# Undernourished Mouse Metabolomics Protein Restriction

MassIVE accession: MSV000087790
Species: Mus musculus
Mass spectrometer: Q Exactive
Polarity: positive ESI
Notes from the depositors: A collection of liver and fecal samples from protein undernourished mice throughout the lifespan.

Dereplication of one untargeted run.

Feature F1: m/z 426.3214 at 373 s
81.0698=127 "C6H9+"
93.0696=98 "C7H9+"
95.0855=92 "C7H11+"
105.0697=135 "C8H9+"
107.0853=156 "C8H11+"
119.0853=109 "C9H11+"
121.1010=73 "C9H13+"
131.0855=81 "C10H11+"
133.1009=91 "C10H13+"
145.1010=155 "C11H13+"
147.1166=103 "C11H15+"
159.1165=124 "C12H15+"
199.1478=79 "C15H19+"
213.1637=115 "C16H21+"
355.2624=1000 "C24H35O2+ (H9NO3 lost)"
373.2729=998 "C24H37O3+ (2 H2O + NH3 lost)"
391.2828=112 "C24H39O4+ (H2O + NH3 lost)"
426.3203=494 "precursor"
Interpretation: Level 2: cholic acid | C24H40O5 | [M+NH4]+ | CC(CCC(=O)O)C1CCC2C3C(O)CC4CC(O)CCC4(C)C3CC(O)C12C

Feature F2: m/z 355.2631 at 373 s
55.0544=56 "C4H7+"
79.0540=61 "C6H7+"
81.0698=106 "C6H9+"
91.0541=61 "C7H7+"
93.0698=77 "C7H9+"
95.0853=91 "C7H11+"
105.0697=129 "C8H9+"
107.0854=110 "C8H11+"
109.1010=62 "C8H13+"
119.0854=140 "C9H11+"
131.0853=59 "C10H11+"
133.1010=103 "C10H13+"
145.1009=118 "C11H13+"
147.1165=95 "C11H15+"
159.1164=104 "C12H15+"
199.1483=64 "C15H19+"
213.1631=70 "C16H21+"
355.2623=1000 "precursor"
Interpretation: The ion is C24H35O2+. Class: Steroids and steroid derivatives. Possibly formed in the source.

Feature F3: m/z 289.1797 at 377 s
69.0700=47 "C5H9+"
81.0696=91 "C6H9+"
95.0853=78 "C7H11+"
123.0810=46 "C8H11O+"
135.0801=55 "C9H11O+"
151.0750=654 "C9H11O2+"
163.0748=81 "C10H11O2+"
163.1115=49 "C11H15O+"
177.0909=214 "C11H13O2+"
188.0827=50
189.0908=95 "C12H13O2+"
191.1063=1000 "C12H15O2+ (C6H10O lost)"
201.0904=75 "C13H13O2+ (C5H12O lost)"
203.1060=212 "C13H15O2+ (C5H10O lost)"
215.1073=78 "C14H15O2+ (C4H10O lost)"
261.1850=47 "C17H25O2+ (CO lost)"
271.1694=292 "C18H23O2+ (H2O lost)"
289.1791=412 "precursor"
Interpretation: The ion is C18H25O3+.

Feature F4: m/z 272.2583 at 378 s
55.0545=104 "C4H7+"
56.0497=144 "C3H6N+"
57.0700=73 "C4H9+"
67.0543=96 "C5H7+"
69.0698=95 "C5H9+"
79.0541=43 "C6H7+"
81.0697=71 "C6H9+"
82.0651=47 "C5H8N+"
83.0854=77 "C6H11+"
93.0697=43 "C7H9+"
95.0853=81 "C7H11+"
97.1009=41 "C7H13+"
109.1011=41 "C8H13+"
224.2366=168 "C15H30N+ (CH4O2 lost)"
236.2371=69 "C16H30N+ (2 H2O lost)"
254.2204=50
254.2471=1000 "C16H32NO+ (H2O lost)"
272.2570=49 "precursor"
Interpretation: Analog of 1-(hydroxyamino)pentadecan-2-ol (CCCCCCCCCCCCCC(O)CNO); mass difference +12.0000, +C. That gives C16H33NO2 ([M+H]+). The scaffold is a hypothesis.

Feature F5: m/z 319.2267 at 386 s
67.0542=143 "C5H7+"
69.0699=45 "C5H9+"
71.0491=20
81.0697=48 "C6H9+"
91.0539=24
93.0699=20
95.0851=25
109.1010=1000 "C8H13+"
119.0854=26
127.1115=222 "C8H15O+"
137.0959=21
145.1005=34
147.1164=28
155.1049=21
221.1533=55 "C14H21O2+ (C6H10O lost)"
237.9484=19
301.2154=32
319.2268=39 "precursor"
Interpretation: The ion is C20H31O3+.
